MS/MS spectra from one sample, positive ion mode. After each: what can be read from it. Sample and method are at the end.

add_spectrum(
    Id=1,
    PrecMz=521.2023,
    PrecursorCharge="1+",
    peaks=[(103.052, 12), (123.079, 7), (131.049, 100, "C9H7O+"), (132.054, 7), (133.064, 4, "C9H9O+"), (135.117, 3), (137.060, 7, "C8H9O2+"), (149.094, 9), (161.060, 11, "C10H9O2+"), (161.134, 3), (163.076, 26, "C10H11O2+"), (187.072, 3), (189.127, 3), (207.138, 14, "C13H19O2+"), (209.155, 6), (219.101, 3), (227.169, 3), (251.115, 3), (311.131, 3), (359.164, 4)]
)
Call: Composition C26H33O11+; not identified further. RT 3.3 min.

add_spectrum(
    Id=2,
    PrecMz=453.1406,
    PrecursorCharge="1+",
    peaks=[(123.044, 30, "C7H7O2+"), (139.040, 100, "C7H7O3+"), (140.043, 6), (140.065, 5), (147.045, 17), (165.054, 18, "C9H9O3+"), (207.064, 14, "C11H11O4+"), (208.075, 6), (249.076, 5, "C13H13O5+"), (291.085, 31, "C15H15O6+ (loss of C6H10O5)"), (292.087, 5)]
)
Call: Likely formula C21H24O11 ([M+H]+, ion C21H25O11+). Class: Flavonoids. RT 0.9 min.
Possible structures for C21H24O11 [M+H]+ (probability): 0.50 Catechin 7-O-glucopyranoside, OCC1OC(Oc2cc(O)c3c(c2)OC(c2ccc(O)c(O)c2)C(O)C3)C(O)C(O)C1O | 0.17 Catechin-5-O-glucoside, OCC1OC(Oc2cc(O)cc3c2CC(O)C(c2ccc(O)c(O)c2)O3)C(O)C(O)C1O | 0.07 Catechin 4'-O-glucopyranoside, OCC1OC(Oc2ccc(C3Oc4cc(O)cc(O)c4CC3O)cc2O)C(O)C(O)C1O | 0.05 Catechin 3'-glucoside, OCC1OC(Oc2cc(C3Oc4cc(O)cc(O)c4CC3O)ccc2O)C(O)C(O)C1O | 0.21 other

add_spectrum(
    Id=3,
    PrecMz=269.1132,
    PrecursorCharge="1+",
    peaks=[(74.024, 3), (99.055, 9, "C4H7N2O+ (loss of C8H10O4)"), (100.041, 4), (105.044, 3), (107.049, 100, "C7H7O+ (loss of C5H10N2O4)"), (108.052, 6), (118.050, 8, "C4H8NO3+ (loss of C8H9NO2)"), (136.062, 25), (145.064, 2), (146.044, 32, "C5H8NO4+ (loss of C7H9NO)"), (163.071, 7, "C5H11N2O4+ (loss of C7H6O)")]
)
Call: Likely formula C12H16N2O5 ([M+H]+, ion C12H17N2O5+). RT 0.4 min.

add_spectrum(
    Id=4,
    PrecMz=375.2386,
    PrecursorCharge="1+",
    peaks=[(83.085, 2, "C6H11+"), (91.054, 2), (95.085, 6, "C7H11+"), (97.030, 2), (99.081, 3, "C6H11O+"), (105.017, 3), (107.085, 8, "C8H11+"), (109.098, 2), (111.079, 5), (121.101, 24, "C9H13+"), (122.103, 4), (123.116, 2), (125.095, 7, "C8H13O+"), (127.042, 2), (135.117, 11, "C10H15+"), (137.133, 9, "C10H17+"), (145.052, 4), (149.133, 6, "C11H17+"), (159.026, 2), (177.165, 100, "C13H21+ (loss of C6H14O7)"), (178.167, 12), (195.175, 18, "C13H23O+ (loss of C6H12O6)"), (213.181, 3), (335.113, 2)]
)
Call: Putatively Linarionoside B (C19H34O7, [M+H]+): CC1=C(CCC(C)OC2OC(CO)C(O)C(O)C2O)C(C)(C)CC(O)C1 No standard was run, so an isomer is possible. RT 3.6 min.

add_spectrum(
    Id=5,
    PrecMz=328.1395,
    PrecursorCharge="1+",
    peaks=[(95.051, 4), (97.029, 3), (105.033, 100, "C7H5O+"), (106.038, 7), (148.073, 6), (149.060, 34, "C9H9O2+ (loss of C6H13NO5)"), (150.061, 4), (163.040, 5), (166.086, 85, "C9H12NO2+ (loss of C6H10O5)"), (168.091, 3)]
)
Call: Likely formula C15H21NO7 ([M+H]+, ion C15H22NO7+). RT 1.4 min.
Possible structures for C15H21NO7 [M+H]+ (probability): 0.21 O=C(NCCOC1OC(CO)C(O)C(O)C1O)c1ccccc1 (in silico) | 0.79 other

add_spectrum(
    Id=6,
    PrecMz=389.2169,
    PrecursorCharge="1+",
    peaks=[(85.028, 6, "C4H5O2+"), (95.085, 17, "C7H11+"), (107.086, 10, "C8H11+"), (119.086, 4, "C9H11+"), (121.101, 9, "C9H13+"), (123.081, 17, "C8H11O+"), (123.116, 11, "C9H15+"), (125.060, 6, "C7H9O2+"), (125.096, 62, "C8H13O+"), (133.099, 7), (135.079, 6), (135.115, 8), (137.096, 5, "C9H13O+"), (139.076, 4), (145.029, 27, "C9H5O2+"), (147.117, 9, "C11H15+"), (149.062, 5), (149.096, 97, "C10H13O+"), (149.131, 11), (150.099, 10), (151.076, 5, "C9H11O2+"), (151.111, 22, "C10H15O+"), (153.091, 37, "C9H13O2+"), (154.098, 11), (163.147, 14, "C12H19+"), (165.127, 5, "C11H17O+"), (173.132, 6, "C13H17+"), (177.055, 51, "C10H9O3+"), (178.060, 7), (189.127, 6, "C13H17O+"), (191.142, 34, "C13H19O+ (loss of C6H14O7)"), (192.147, 6), (207.139, 23), (209.154, 100, "C13H21O2+ (loss of C6H12O6)"), (210.156, 10), (227.166, 4)]
)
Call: Likely formula C19H32O8 ([M+H]+, ion C19H33O8+). Class: Fatty Acyls. RT 3.2 min.

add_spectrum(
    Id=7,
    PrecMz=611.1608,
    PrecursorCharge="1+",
    peaks=[(287.055, 24, "C15H11O6+"), (288.059, 4), (299.056, 16, "C16H11O6+"), (300.059, 3), (311.055, 13, "C17H11O6+"), (312.059, 3), (329.066, 100, "C17H13O7+"), (330.069, 19), (331.072, 3), (353.066, 19, "C19H13O7+"), (354.070, 4), (359.077, 6, "C18H15O8+"), (367.081, 2), (371.076, 3), (383.077, 7, "C20H15O8+"), (395.077, 8), (413.087, 29, "C21H17O9+ (loss of C6H14O7)"), (414.090, 7), (431.098, 42, "C21H19O10+ (loss of C6H12O6)"), (432.102, 10), (449.108, 94, "C21H21O11+ (loss of C6H10O5)"), (450.112, 23), (451.114, 4), (491.119, 6, "C23H23O12+ (loss of C4H8O4)"), (611.161, 11, "C27H31O16+ precursor")]
)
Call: Composition C27H31O16+; not identified further. RT 3.5 min.

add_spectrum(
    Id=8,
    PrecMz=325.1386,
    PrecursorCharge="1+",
    peaks=[(121.065, 22, "C8H9O+"), (127.043, 5), (133.028, 8, "C8H5O2+ (loss of C7H16N2O4)"), (145.052, 10, "C9H7NO+•"), (145.076, 100, "C9H9N2+ (loss of C6H12O6)"), (146.081, 12), (147.045, 11, "C9H7O2+ (loss of C6H14N2O4)"), (161.025, 6), (163.048, 4), (163.086, 54, "C9H11N2O+ (loss of C6H10O5)"), (164.091, 4), (166.123, 5, "C10H16NO+ (loss of C5H5NO5)"), (187.041, 4), (189.053, 8), (199.036, 7, "C7H7N2O5+ (loss of C8H14O)"), (205.045, 4, "C6H9N2O6+ (loss of C9H12)"), (217.051, 11), (325.140, 54, "C15H21N2O6+ precursor")]
)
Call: Likely formula C15H20N2O6 ([M+H]+, ion C15H21N2O6+). Class: Organooxygen compounds. RT 0.4 min.
Possible structures for C15H20N2O6 [M+H]+ (probability): 0.14 Cc1ccc2nc(COC3OC(CO)C(O)C(O)C3O)[nH]c2c1 (in silico) | 0.86 other

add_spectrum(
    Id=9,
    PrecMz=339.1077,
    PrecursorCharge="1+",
    peaks=[(69.033, 7, "C4H5O+"), (81.034, 14, "C5H5O+"), (85.029, 15, "C4H5O2+"), (87.008, 9, "C3H3O3+"), (91.055, 100, "C7H7+"), (92.058, 5), (99.045, 7, "C5H7O2+"), (109.028, 22, "C6H5O2+"), (117.072, 9), (127.040, 24, "C6H7O3+"), (143.084, 5), (145.063, 5), (155.052, 5), (329.065, 11), (337.107, 4)]
)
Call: Composition C16H19O8+; not identified further. RT 3.6 min.
Possible structures for C16H20O9 [M+H-H2O]+ (probability): 0.30 O=C(O)CC(=O)OCC1OC(OCc2ccccc2)C(O)C(O)C1O | 0.70 other

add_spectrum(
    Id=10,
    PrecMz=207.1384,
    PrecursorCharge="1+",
    peaks=[(67.055, 10, "C5H7+ (loss of C8H12O2)"), (79.055, 8, "C6H7+ (loss of C7H12O2)"), (81.071, 6), (83.049, 6, "C5H7O+ (loss of C8H12O)"), (91.054, 20, "C7H7+ (loss of C6H12O2)"), (93.070, 37, "C7H9+ (loss of C6H10O2)"), (95.048, 11, "C6H7O+ (loss of C7H12O)"), (95.085, 100, "C7H11+ (loss of C6H8O2)"), (96.090, 9), (105.045, 10), (105.070, 32, "C8H9+ (loss of C5H10O2)"), (107.086, 25, "C8H11+ (loss of C5H8O2)"), (109.102, 7, "C8H13+ (loss of C5H6O2)"), (111.082, 5), (119.057, 6), (119.086, 25, "C9H11+ (loss of C4H8O2)"), (121.065, 11, "C8H9O+ (loss of C5H10O)"), (121.102, 17, "C9H13+ (loss of C4H6O2)"), (123.080, 28, "C8H11O+ (loss of C5H8O)"), (123.118, 7), (125.096, 21, "C8H13O+ (loss of C5H6O)"), (131.087, 16), (133.100, 15), (135.080, 11, "C9H11O+ (loss of C4H8O)"), (137.096, 8, "C9H13O+ (loss of C4H6O)"), (139.077, 23), (143.083, 6), (147.078, 8), (147.119, 14), (149.096, 75, "C10H13O+ (loss of C3H6O)"), (151.112, 27, "C10H15O+ (loss of C3H4O)"), (153.092, 13, "C9H13O2+ (loss of C4H6)"), (154.098, 8), (161.132, 12, "C12H17+ (loss of CH2O2)"), (165.128, 7, "C11H17O+ (loss of C2H2O)"), (174.103, 6)]
)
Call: Composition C13H19O2+; not identified further. May be an in-source fragment of scan 6. RT 3.2 min.

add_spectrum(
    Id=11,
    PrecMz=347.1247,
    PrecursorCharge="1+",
    peaks=[(162.056, 5), (187.050, 5, "C10H7N2O2+ (loss of C7H12O4)"), (199.089, 9), (201.066, 6, "C11H9N2O2+ (loss of C6H10O4)"), (204.064, 4), (213.065, 9, "C12H9N2O2+ (loss of C5H10O4)"), (213.105, 5), (227.079, 12, "C10H13NO5+•"), (229.094, 8), (231.080, 6), (237.097, 5), (239.079, 4), (241.096, 9, "C14H13N2O2+ (loss of C3H6O4)"), (243.120, 4), (255.076, 22, "C14H11N2O3+ (loss of C3H8O3)"), (255.113, 9, "C15H15N2O2+ (loss of C2H4O4)"), (257.090, 4), (265.094, 7), (266.083, 4), (267.079, 4), (269.091, 21, "C15H13N2O3+ (loss of C2H6O3)"), (270.096, 5), (273.088, 11, "C14H13N2O4+ (loss of C3H6O2)"), (283.107, 59, "C16H15N2O3+ (loss of CH2O2 + H2O)"), (284.112, 11), (285.122, 4), (293.093, 22, "C17H13N2O3+ (loss of 3 H2O)"), (294.100, 5), (301.121, 14), (302.119, 4), (311.103, 92, "C17H15N2O4+ (loss of 2 H2O)"), (312.105, 18), (329.067, 4), (329.113, 100, "C17H17N2O5+ (loss of H2O)"), (330.118, 26), (347.125, 29, "C17H19N2O6+ precursor")]
)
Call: Likely formula C17H18N2O6 ([M+H]+, ion C17H19N2O6+). RT 3.8 min.

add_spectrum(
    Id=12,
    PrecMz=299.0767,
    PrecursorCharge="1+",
    peaks=[(89.039, 3), (117.034, 8, "C8H5O+ (loss of C5H10O7)"), (135.044, 24, "C8H7O2+ (loss of C5H8O6)"), (145.029, 13, "C9H5O2+ (loss of C4H10O6)"), (163.039, 100, "C9H7O3+ (loss of C4H8O5)"), (164.044, 9)]
)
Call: Likely formula C13H14O8 ([M+H]+, ion C13H15O8+). Class: Cinnamic acids and derivatives. RT 3.0 min.

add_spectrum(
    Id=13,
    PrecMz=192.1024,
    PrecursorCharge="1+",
    peaks=[(79.056, 1), (103.052, 2), (105.070, 4, "C8H9+ (loss of C3H5NO2)"), (106.065, 6, "C7H8N+ (loss of C4H6O2)"), (107.050, 2), (107.073, 12, "C7H9N+•"), (108.080, 16, "C7H10N+ (loss of C4H4O2)"), (109.083, 2), (115.055, 3, "C9H7+ (loss of C2H7NO2)"), (117.057, 1), (118.042, 1), (120.079, 1), (121.085, 1), (131.069, 2), (132.078, 1), (133.064, 3, "C9H9O+ (loss of C2H5NO)"), (134.060, 28, "C8H8NO+ (loss of C3H6O)"), (135.044, 1), (135.059, 1), (139.059, 1), (148.075, 1), (149.084, 24, "C9H11NO+•"), (150.091, 45, "C9H12NO+ (loss of C2H2O)"), (151.094, 4), (161.059, 1), (174.093, 4), (181.074, 3), (192.102, 100, "C11H14NO2+ precursor")]
)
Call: Composition C11H14NO2+; not identified further. RT 2.8 min.

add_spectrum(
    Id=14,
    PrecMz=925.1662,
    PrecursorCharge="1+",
    peaks=[(287.055, 100, "C15H11O6+"), (288.059, 16), (289.059, 2), (463.087, 90, "C21H19O12+"), (464.091, 21), (465.093, 4)]
)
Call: Composition C42H37O24+; not identified further. Class: Flavonoids. RT 3.8 min.

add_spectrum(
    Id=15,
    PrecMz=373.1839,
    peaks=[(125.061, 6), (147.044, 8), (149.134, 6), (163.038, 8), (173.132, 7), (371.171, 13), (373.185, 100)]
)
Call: Not annotated. RT 3.2 min.

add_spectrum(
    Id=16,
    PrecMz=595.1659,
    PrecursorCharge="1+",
    peaks=[(287.055, 3), (299.055, 8, "C16H11O6+"), (311.055, 3), (329.066, 49, "C17H13O7+"), (330.069, 9), (353.065, 8, "C19H13O7+"), (359.077, 6, "C18H15O8+"), (367.081, 2), (383.076, 7, "C20H15O8+"), (395.076, 5), (413.087, 25, "C21H17O9+ (loss of C6H14O6)"), (414.091, 6), (431.097, 39, "C21H19O10+ (loss of C6H12O5)"), (432.101, 9), (449.108, 100, "C21H21O11+ (loss of C6H10O4)"), (450.111, 24), (451.113, 4), (595.165, 13, "C27H31O15+ precursor")]
)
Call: Composition C27H31O15+; not identified further. Class: Flavonoids. RT 3.6 min.

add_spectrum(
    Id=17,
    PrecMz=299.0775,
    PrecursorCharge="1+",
    peaks=[(117.033, 7, "C8H5O+ (loss of C5H10O7)"), (135.044, 22, "C8H7O2+ (loss of C5H8O6)"), (136.047, 3), (145.028, 21, "C9H5O2+ (loss of C4H10O6)"), (163.039, 100, "C9H7O3+ (loss of C4H8O5)"), (164.042, 8)]
)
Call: Likely formula C13H14O8 ([M+H]+, ion C13H15O8+). RT 1.4 min.

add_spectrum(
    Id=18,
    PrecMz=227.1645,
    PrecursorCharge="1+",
    peaks=[(67.055, 9, "C5H7+ (loss of C8H16O3)"), (79.054, 13, "C6H7+ (loss of C7H16O3)"), (91.055, 13, "C7H7+ (loss of C6H16O3)"), (93.070, 16, "C7H9+ (loss of C6H14O3)"), (95.085, 26, "C7H11+ (loss of C6H12O3)"), (105.069, 24, "C8H9+ (loss of C5H14O3)"), (107.048, 14), (107.087, 31), (109.063, 7), (109.102, 9, "C8H13+ (loss of C5H10O3)"), (111.081, 24), (117.069, 8, "C9H9+ (loss of C4H14O3)"), (119.086, 15, "C9H11+ (loss of C4H12O3)"), (121.063, 10), (121.102, 26, "C9H13+ (loss of C4H10O3)"), (123.081, 15, "C8H11O+ (loss of C5H12O2)"), (125.064, 7), (125.096, 52, "C8H13O+ (loss of C5H10O2)"), (129.071, 7), (131.087, 30), (133.101, 8, "C10H13+ (loss of C3H10O3)"), (135.079, 11), (137.096, 12, "C9H13O+ (loss of C4H10O2)"), (139.075, 33, "C8H11O2+ (loss of C5H12O)"), (145.106, 10), (149.097, 100, "C10H13O+ (loss of C3H10O2)"), (149.131, 7, "C11H17+ (loss of C2H6O3)"), (150.098, 12), (151.112, 24, "C10H15O+ (loss of C3H8O2)"), (153.091, 12, "C9H13O2+ (loss of C4H10O)"), (154.100, 16), (155.098, 6), (163.113, 10, "C11H15O+ (loss of C2H8O2)"), (173.133, 7, "C13H17+ (loss of 3 H2O)"), (191.146, 7), (209.162, 7)]
)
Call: Likely formula C13H22O3 ([M+H]+, ion C13H23O3+). RT 3.2 min.
Possible structures for C13H22O3 [M+H]+ (probability): 0.45 9-Epiblumenol B, CC1=CC(=O)CC(C)(C)C1(O)CCC(C)O | 0.55 other

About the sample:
Source given for the study: food metagenome
MS platform: maXis
Method: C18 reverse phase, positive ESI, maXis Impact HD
Material: food
Extract: ethanol-water
Dataset: GFOP - Food - Plate1-26;28
Repository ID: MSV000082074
